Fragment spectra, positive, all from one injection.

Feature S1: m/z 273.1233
strong (>30%): 273.1234 [C15H17N2O3+ (precursor)]
medium (5-30%): 70.0655 [C4H8N+] 72.0811 [C4H10N+] 84.0810 [C5H10N+] 86.0966 [C5H12N+] 93.0574 [C6H7N+•] 120.0686 [C7H8N2+•] 130.0865 [C6H12NO2+] 181.0977 [C9H13N2O2+ (loss of C6H4O)] 227.1183 [C14H15N2O+ (loss of CH2O2)]
weak (<5%): 85.0285 [C4H5O2+] 114.0916 [C6H12NO+] 166.0736 [C8H10N2O2+•] 214.1441
Identity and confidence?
C15H17N2O3+; most likely C15H16N2O3 as [M+H]+. No structure assigned. Observed at 106 s.

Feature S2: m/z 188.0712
strong (>30%): 170.0603 [C11H8NO+ (loss of H2O)] 188.0711 [C11H10NO2+ (precursor)]
medium (5-30%): 69.0339 [C4H5O+] 72.0811 84.0445 [C4H6NO+] 84.0809 86.0966 111.0443 [C6H7O2+ (loss of C5H3N)] 123.0808 129.1026 142.0654 [C10H8N+ (loss of CH2O2)] 144.0814 [C10H10N+ (loss of CO2)] 146.0606 [C9H8NO+ (loss of C2H2O)] 171.0634
What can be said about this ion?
The ion is C11H10NO2+. May be an in-source fragment. Observed at 110 s.

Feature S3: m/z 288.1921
strong (>30%): 86.0966 [C5H12N+] 143.1183 [C7H15N2O+]
medium (5-30%): 72.0811 [C4H10N+] 75.0556 [C2H7N2O+] 84.0809 [C5H10N+] 118.0865 [C5H12NO2+] 130.0867 [C6H12NO2+] 144.1214 171.1130 [C8H15N2O2+] 272.0919
weak (<5%): 128.1073 [C7H14NO+] 142.1594 157.1337 [C8H17N2O+] 230.0813
Annotation?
C13H26N3O4+; most likely C13H25N3O4 as [M+H]+. No structure assigned. Observed at 111 s.
Ranked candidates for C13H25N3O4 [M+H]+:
21% Gly-Ile-Val, CCC(C)C(NC(=O)CN)C(=O)NC(C(=O)O)C(C)C
10% Gly-Leu-Val, CC(C)CC(NC(=O)CN)C(=O)NC(C(=O)O)C(C)C
69% none of these

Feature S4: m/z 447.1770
strong (>30%): 70.0655 [C4H8N+] 84.0810 [C5H10N+] 86.0966 [C5H12N+] 150.0552 [C8H8NO2+] 304.1179 [C16H18NO5+] 447.1768 [C22H27N2O8+ (precursor)]
medium (5-30%): 72.0812 [C4H10N+] 110.0714 116.0708 [C5H10NO2+] 130.0867 [C6H12NO2+] 286.1071 [C16H16NO4+] 305.1213 318.1342 [C17H20NO5+] 401.1701 [C21H25N2O6+ (loss of CH2O2)]
What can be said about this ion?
C22H27N2O8+ fits the precursor and fragments; [M+H]+ of C22H26N2O8. Structure not assigned. Observed at 112 s.

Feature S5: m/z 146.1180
strong (>30%): 60.0813 [C3H10N+ (loss of C4H6O2)] 84.0810 [C5H10N+ (loss of C2H6O2)] 86.0966 [C5H12N+ (loss of C2H4O2)] 87.0442 [C4H7O2+ (loss of C3H9N)] 100.1122 [C6H14N+ (loss of CH2O2)] 146.1180 [C7H16NO2+ (precursor)]
medium (5-30%): 72.0811 [C4H10N+ (loss of C3H6O2)] 83.0494 [C5H7O+ (loss of C2H9NO)] 84.0446 [C4H6NO+ (loss of C3H10O)] 100.0759 [C5H10NO+ (loss of C2H6O)] 102.0552 [C4H8NO2+ (loss of C3H8)] 128.1074 [C7H14NO+ (loss of H2O)] 130.0503 130.0867 [C6H12NO2+ (loss of CH4)]
Identity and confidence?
The ion is C7H16NO2+. Observed at 114 s.

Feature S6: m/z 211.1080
strong (>30%): 125.0714 [C6H9N2O+ (loss of C4H6O2)] 164.1073 165.1026 [C9H13N2O+ (loss of CH2O2)] 193.0978 [C10H13N2O2+ (loss of H2O)] 194.0818 [C10H12NO3+ (loss of NH3)] 211.1080 [C10H15N2O3+ (precursor)]
medium (5-30%): 86.0966 [C5H12N+] 87.0443 [C4H7O2+] 95.0605 [C5H7N2+] 112.0872 136.0762 [C8H10NO+ (loss of C2H5NO2)] 147.0922 [C9H11N2+ (loss of CH2O2 + H2O)] 165.0551 [C9H9O3+ (loss of CH6N2)] 166.0866 [C9H12NO2+ (loss of CH3NO)]
Which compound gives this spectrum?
C10H15N2O3+; most likely C10H14N2O3 as [M+H]+. No structure assigned. Observed at 114 s.

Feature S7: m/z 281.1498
strong (>30%): 70.0655 [C4H8N+] 84.0810 [C5H10N+] 120.0811 [C8H10N+] 134.0816 [C5H12NO3+] 238.1077 [C12H16NO4+ (loss of C2H5N)] 269.0772 281.1490 [C14H21N2O4+ (precursor)]
medium (5-30%): 72.0812 [C4H10N+] 86.0966 [C5H12N+] 87.0442 [C4H7O2+] 116.0708 [C5H10NO2+] 129.1026 [C6H13N2O+] 220.0971 [C12H14NO3+ (loss of C2H7NO)] 264.1231 [C14H18NO4+ (loss of NH3)]
Annotation?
C14H21N2O4+; most likely C14H20N2O4 as [M+H]+. No structure assigned. Observed at 117 s.

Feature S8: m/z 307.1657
strong (>30%): 70.0655 [C4H8N+] 84.0810 [C5H10N+] 86.0966 [C5H12N+] 116.0709 [C5H10NO2+] 307.1654 [C16H23N2O4+ (precursor)]
medium (5-30%): 69.0703 [C5H9+] 72.0811 [C4H10N+] 81.0338 [C5H5O+] 96.0445 [C5H6NO+] 114.0553 [C5H8NO2+] 120.0811 [C8H10N+] 130.0867 [C6H12NO2+] 157.0763 [C10H9N2+] 262.1550
Identity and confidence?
C16H23N2O4+; most likely C16H22N2O4 as [M+H]+. No structure assigned. Observed at 130 s.

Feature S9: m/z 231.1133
strong (>30%): 158.0966 [C11H12N+ (loss of C2H3NO2)] 188.0711 [C11H10NO2+ (loss of C2H5N)]
medium (5-30%): 74.0240 [C2H4NO2+] 130.0655 [C9H8N+ indolylmethyl (quinolinium)] 144.0812 [C10H10N+ (loss of C3H5NO2)] 146.0604 [C9H8NO+ (loss of C4H7NO)] 154.0654 [C11H8N+ (loss of C2H7NO2)] 159.0999 168.0810 [C12H10N+ (loss of CH5NO2)] 184.0956 214.0867 [C13H12NO2+ (loss of NH3)] 231.1130 [C13H15N2O2+ (precursor)]
weak (<5%): 86.0966 215.0899
What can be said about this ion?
[M+H]+, C13H14N2O2, CC1NC(C(=O)O)Cc2c1[nH]c1ccccc21, Tetrahydroharman-3-carboxylic acid [level 2]. Observed at 136 s.

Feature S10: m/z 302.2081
strong (>30%): 86.0966 [C5H12N+] 143.1183 [C7H15N2O+]
medium (5-30%): 70.0655 [C4H8N+] 75.0556 [C2H7N2O+] 84.0809 [C5H10N+] 114.0552 [C5H8NO2+] 116.0709 [C5H10NO2+] 132.1023 [C6H14NO2+] 144.1215 144.1386 [C8H18NO+] 159.0918 [C10H11N2+] 170.0603 171.1130 [C8H15N2O2+] 285.1236
What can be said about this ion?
C14H28N3O4+; most likely C14H27N3O4 as [M+H]+. No structure assigned. Observed at 146 s.
Ranked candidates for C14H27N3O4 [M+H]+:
17% Gly-Ile-Ile, CCC(C)C(NC(=O)C(NC(=O)CN)C(C)CC)C(=O)O
5% Gly-Leu-Ile, CCC(C)C(NC(=O)C(CC(C)C)NC(=O)CN)C(=O)O
4% Gly-Ile-Leu, CCC(C)C(NC(=O)CN)C(=O)NC(CC(C)C)C(=O)O
74% none of these

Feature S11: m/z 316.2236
strong (>30%): 86.0966 [C5H12N+] 157.1337 [C8H17N2O+]
medium (5-30%): 132.1023 [C6H14NO2+] 158.1370 185.1290 [C9H17N2O2+]
weak (<5%): 69.0703 70.0655 72.0812 84.0809 87.0999 120.0811 158.1178 186.1325 245.1862
Which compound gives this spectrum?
C15H30N3O4+; most likely C15H29N3O4 as [M+H]+. No structure assigned. Observed at 149 s.
Ranked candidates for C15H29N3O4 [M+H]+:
8% Ala-Ile-Ile, CCC(C)C(NC(=O)C(NC(=O)C(C)N)C(C)CC)C(=O)O
6% Ala-Ile-Leu, CCC(C)C(NC(=O)C(C)N)C(=O)NC(CC(C)C)C(=O)O
5% Ala-Leu-Ile, CCC(C)C(NC(=O)C(CC(C)C)NC(=O)C(C)N)C(=O)O
3% Ala-Leu-Leu, CC(C)CC(NC(=O)C(CC(C)C)NC(=O)C(C)N)C(=O)O
78% none of these

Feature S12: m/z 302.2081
strong (>30%): 86.0966 [C5H12N+] 143.1183 [C7H15N2O+]
medium (5-30%): 110.0715 132.1023 [C6H14NO2+] 144.1215 171.1131 180.1023
weak (<5%): 70.0655 [C4H8N+] 84.0810 [C5H10N+] 87.0999 124.0761 165.0549 221.0812 267.0866
What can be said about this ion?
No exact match. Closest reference: ValylIsoleucine, CCC(C)C(NC(=O)C(N)C(C)C)C(=O)O ([M+H]+ 231.1703), shifted by +71.0371 (+C3H5NO). Ion C14H28N3O4+, neutral C14H27N3O4. The formula is firmer than the structure. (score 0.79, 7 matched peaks). Observed at 157 s.

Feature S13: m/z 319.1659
strong (>30%): 257.1650 [C16H21N2O+ (loss of CH2O3)] 301.1549 [C17H21N2O3+ (loss of H2O)] 319.1655 [C17H23N2O4+ (precursor)]
medium (5-30%): 120.0811 [C8H10N+] 124.0761 [C7H10NO+] 150.0917 [C9H12NO+] 164.0707 [C9H10NO2+] 195.0897 246.1365 [C14H18N2O2+•] 247.1443 [C14H19N2O2+ (loss of C3H4O2)] 256.1334 [C16H18NO2+ (loss of CH5NO2)] 258.1686 283.1444 [C17H19N2O2+ (loss of 2 H2O)] 302.1583
What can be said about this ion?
C17H23N2O4+; most likely C17H22N2O4 as [M+H]+. No structure assigned. Observed at 171 s.

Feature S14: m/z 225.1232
strong (>30%): 150.0917 [C9H12NO+ (loss of C2H5NO2)] 181.1339 [C10H17N2O+ (loss of CO2)] 225.1236 [C11H17N2O3+ (precursor)]
medium (5-30%): 84.0810 [C5H10N+] 86.0967 [C5H12N+] 95.0492 [C6H7O+] 100.1122 [C6H14N+] 121.0652 [C8H9O+] 152.0947 [C8H12N2O+•] 162.0917 [C10H12NO+ (loss of CH5NO2)] 166.0868 [C9H12NO2+ (loss of C2H5NO)] 179.1183 [C10H15N2O+ (loss of CH2O2)] 180.1023 [C10H14NO2+ (loss of CH3NO)] 208.0976 [C11H14NO3+ (loss of NH3)]
Which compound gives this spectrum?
C11H17N2O3+; most likely C11H16N2O3 as [M+H]+. No structure assigned. Observed at 172 s.

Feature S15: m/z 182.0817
strong (>30%): 136.0762 [C8H10NO+ (loss of CH2O2)] 164.0708 [C9H10NO2+ (loss of H2O)]
medium (5-30%): 113.9640 131.9747 137.0795 141.9590 159.9694 165.0743
weak (<5%): 72.9375 91.0543 93.0701 119.0859 140.0711 182.0818 [C9H12NO3+ (precursor)]
Best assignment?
C9H12NO3+; most likely C9H11NO3 as [M+H]+. No structure assigned. Observed at 173 s.

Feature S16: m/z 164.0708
strong (>30%): 136.0762 [C8H10NO+ (loss of CO)] 164.0708 [C9H10NO2+ (precursor)]
medium (5-30%): 55.0548 [C4H7+] 57.0704 89.0598 120.0811 [C8H10N+ (loss of CO2)] 137.0795
weak (<5%): 83.0857 91.0543 93.0701 101.0963 105.0703 107.0705 140.0712
Best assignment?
The ion is C9H10NO2+. Observed at 175 s.

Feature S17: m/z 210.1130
strong (>30%): 124.0761 [C7H10NO+ (loss of C4H6O2)] 210.1129 [C11H16NO3+ (precursor)]
medium (5-30%): 123.0807 [C8H11O+ (loss of C3H5NO2)] 125.0794 126.0918 [C7H12NO+ (loss of C4H4O2)] 138.0918 [C8H12NO+ (loss of C3H4O2)] 147.1172 164.1073 [C10H14NO+ (loss of CH2O2)] 165.0913 [C10H13O2+ (loss of CH3NO)] 166.1230 [C10H16NO+ (loss of CO2)] 175.1122 192.1024 [C11H14NO2+ (loss of H2O)] 193.1228 194.1183
Best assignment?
The ion is C11H16NO3+. Observed at 177 s.

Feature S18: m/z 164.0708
strong (>30%): 136.0762 [C8H10NO+ (loss of CO)] 164.0708 [C9H10NO2+ (precursor)]
medium (5-30%): 120.0811 [C8H10N+ (loss of CO2)] 137.0795
weak (<5%): 57.0705 81.0702 89.0598 91.0545 93.0700 95.0493 105.0702 107.0857 108.0810 140.0713
Which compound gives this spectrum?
The ion is C9H10NO2+. Observed at 186 s.

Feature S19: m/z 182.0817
strong (>30%): 72.0811 113.9640 136.0762 [C8H10NO+ (loss of CH2O2)] 164.0708 [C9H10NO2+ (loss of H2O)]
medium (5-30%): 131.9747 137.0795 141.9590 159.9693 165.0742
weak (<5%): 57.0704 [C4H9+] 72.9374 86.0965 156.1386 182.0819 [C9H12NO3+ (precursor)]
Best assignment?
The ion is C9H12NO3+. Observed at 188 s.
Ranked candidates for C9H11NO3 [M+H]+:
6% Tyrosine, NC(Cc1ccc(O)cc1)C(=O)O
4% CC1=C(C=O)C(=O)N2CCCC12O
90% none of these

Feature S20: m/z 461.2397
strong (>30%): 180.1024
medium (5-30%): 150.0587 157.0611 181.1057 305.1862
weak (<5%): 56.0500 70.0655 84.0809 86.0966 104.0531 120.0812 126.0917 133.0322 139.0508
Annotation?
No annotation. Observed at 189 s.

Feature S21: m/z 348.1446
strong (>30%): 223.1080 295.0968 [C18H15O4+ (loss of 2 H2O + NH3)]
medium (5-30%): 162.0916 [C10H12NO+] 206.0817 [C11H12NO3+] 249.0912 [C17H13O2+ (loss of CH9NO4)] 267.1018 [C17H15O3+ (loss of CH7NO3)] 268.1054 296.1002 313.1074 [C18H17O5+ (loss of H2O + NH3)]
weak (<5%): 81.0701 [C6H9+] 95.0857 [C7H11+] 221.0964 [C16H13O+] 224.1116 277.2167
What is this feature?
C18H22NO6+; most likely C18H18O6 as [M+NH4]+. No structure assigned. Observed at 190 s.
Ranked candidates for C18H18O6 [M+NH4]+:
20% O=C(O)CCc1ccc(O)c(-c2cc(CCC(=O)O)ccc2O)c1
5% 2,2-bis(3-hydroxyphenyl)hexanedioic acid, O=C(O)CCCC(C(=O)O)(c1cccc(O)c1)c1cccc(O)c1
75% none of these

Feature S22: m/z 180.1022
strong (>30%): 180.1023 [C10H14NO2+ (precursor)]
medium (5-30%): 111.9687 120.0810 [C8H10N+ (loss of C2H4O2)] 138.0918 [C8H12NO+ (loss of C2H2O)] 162.0915 [C10H12NO+ (loss of H2O)]
weak (<5%): 121.0889 [C8H11N+•] 121.1014 [C9H13+ (loss of CHNO2)] 123.0807 [C8H11O+ (loss of C2H3NO)] 134.0969 [C9H12N+ (loss of CH2O2)] 135.0807 [C9H11O+ (loss of CH3NO)] 135.1174 136.0762 [C8H10NO+ (loss of C2H4O)] 136.1126 [C9H14N+ (loss of CO2)] 164.0708 [C9H10NO2+ (loss of CH4)]
What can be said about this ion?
The ion is C10H14NO2+. May be an in-source fragment. Observed at 196 s.

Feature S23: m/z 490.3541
strong (>30%): 168.1023 [C9H14NO2+] 180.1023 [C10H14NO2+] 472.3425 [C29H46NO4+ (loss of H2O)]
medium (5-30%): 81.0701 [C6H9+] 84.0809 [C5H10N+] 86.0967 [C5H12N+] 95.0857 [C7H11+] 121.1016 [C9H13+] 126.0917 [C7H12NO+] 137.0601 [C8H9O2+] 166.0866 [C9H12NO2+] 293.1864 349.1035 473.3457
What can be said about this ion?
Best ion formula, uncertain: C29H48NO5+. Observed at 209 s.

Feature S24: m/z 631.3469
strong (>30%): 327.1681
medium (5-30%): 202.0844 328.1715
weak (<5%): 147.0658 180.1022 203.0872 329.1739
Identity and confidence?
No confident match or formula. Observed at 211 s.

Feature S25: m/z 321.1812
strong (>30%): 138.0919 [C8H12NO+] 180.1023 [C10H14NO2+]
medium (5-30%): 81.0701 [C6H9+] 86.0965 [C5H12N+] 95.0857 [C7H11+] 120.0811 [C8H10N+] 124.0760 [C7H10NO+] 128.1074 [C7H14NO+] 166.0865 [C9H12NO2+] 168.1022 [C9H14NO2+] 181.1060 184.0974 [C9H14NO3+] 198.1131 [C10H16NO3+] 303.1708 [C17H23N2O3+ (loss of H2O)]
Which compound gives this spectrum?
C17H25N2O4+; most likely C17H24N2O4 as [M+H]+. No structure assigned. Observed at 213 s.

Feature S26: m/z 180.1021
strong (>30%): 122.0967 [C8H12N+ (loss of C2H2O2)] 180.1022 [C10H14NO2+ (precursor)]
medium (5-30%): 120.0811 [C8H10N+ (loss of C2H4O2)] 121.0889 [C8H11N+•] 162.0915 [C10H12NO+ (loss of H2O)]
weak (<5%): 107.0856 108.0809 110.0967 111.9685 121.1014 [C9H13+ (loss of CHNO2)] 123.0807 [C8H11O+ (loss of C2H3NO)] 134.0968 138.0918 [C8H12NO+ (loss of C2H2O)] 164.1073
Annotation?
The ion is C10H14NO2+. Observed at 217 s.

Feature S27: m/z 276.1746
strong (>30%): 276.1749 [C20H22N+ (precursor)]
medium (5-30%): 58.0657 [C3H8N+] 84.0810 [C5H10N+] 86.0966 [C5H12N+] 160.9737 191.0860 [C15H11+ (loss of C5H11N)] 205.1019 [C16H13+ (loss of C4H9N)] 215.0858 216.0935 [C17H12+•] 231.1172 [C18H15+ (loss of C2H7N)] 232.1203
weak (<5%): 115.0544 [C9H7+] 117.0700 [C9H9+] 217.0970
What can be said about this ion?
C20H22N+; most likely C20H21N as [M+H]+. No structure assigned. Observed at 237 s.
Ranked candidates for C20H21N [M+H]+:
44% cyclobenzaprine, CN(C)CCC=C1c2ccccc2C=Cc2ccccc21
6% CN(C)CCC=C1C=c2ccccc2=Cc2ccccc21
50% none of these

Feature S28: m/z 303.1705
strong (>30%): 180.1023 [C10H14NO2+]
medium (5-30%): 124.0761 [C7H10NO+] 149.0964 [C10H13O+]
weak (<5%): 81.0701 83.0857 95.0856 120.0811 126.0917 138.0918 175.0394 181.1057 243.1494 303.1705 [C17H23N2O3+ (precursor)]
Identity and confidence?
Best ion formula, uncertain: C17H23N2O3+. Observed at 253 s.

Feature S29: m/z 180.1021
strong (>30%): 180.1023 [C10H14NO2+ (precursor)]
medium (5-30%): 120.0811 [C8H10N+ (loss of C2H4O2)] 121.0888 [C8H11N+•] 138.0918 [C8H12NO+ (loss of C2H2O)]
weak (<5%): 93.0700 [C7H9+ (loss of C3H5NO2)] 107.0857 [C8H11+ (loss of C2H3NO2)] 110.0967 [C7H12N+ (loss of C3H2O2)] 111.9685 123.0808 [C8H11O+ (loss of C2H3NO)] 134.0968 [C9H12N+ (loss of CH2O2)] 135.1174 136.0762 [C8H10NO+ (loss of C2H4O)] 136.1126 [C9H14N+ (loss of CO2)] 162.0914 [C10H12NO+ (loss of H2O)]
Best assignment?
The ion is C10H14NO2+. Observed at 253 s.

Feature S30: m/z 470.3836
strong (>30%): 109.1014 [C8H13+] 381.3156 [C27H41O+ (loss of H11NO4)] 399.3261 [C27H43O2+ (loss of H9NO3)]
medium (5-30%): 81.0700 [C6H9+] 95.0857 [C7H11+] 107.0857 [C8H11+] 121.1015 [C9H13+] 127.1121 [C8H15O+] 147.1174 [C11H15+] 253.1951 [C19H25+] 363.3053 382.3191 400.3289 417.3374 [C27H45O3+ (loss of 2 H2O + NH3)]
Which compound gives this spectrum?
C27H52NO5+; most likely C27H48O5 as [M+NH4]+. No structure assigned. Observed at 254 s.
Ranked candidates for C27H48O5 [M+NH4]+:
14% 5beta-Bufol, CC(CCCC(C)(O)CO)C1CCC2C3C(O)CC4CC(O)CCC4(C)C3CC(O)C12C
8% 5b-Cholestane-3a,7a,12a,24,25-pentol, CC(CCC(O)C(C)(C)O)C1CCC2C3C(O)CC4CC(O)CCC4(C)C3CC(O)C12C
5% 5b-Cholestane-3a,7a,12a,23R,25-pentol, CC(CC(O)CC(C)(C)O)C1CCC2C3C(O)CC4CC(O)CCC4(C)C3CC(O)C12C
4% 5beta-cholestane-3alpha,7alpha,12alpha,24,26-pentol, CC(CO)C(O)CCC(C)C1CCC2C3C(O)CC4CC(O)CCC4(C)C3CC(O)C12C
69% none of these

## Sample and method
Species: Homo sapiens
Acquired on: Q Exactive
Preparation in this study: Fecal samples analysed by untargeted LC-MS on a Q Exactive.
Clinical group: inflammatory bowel disease
Material: feces
Data set: IBD Stool Samples Metabolomics
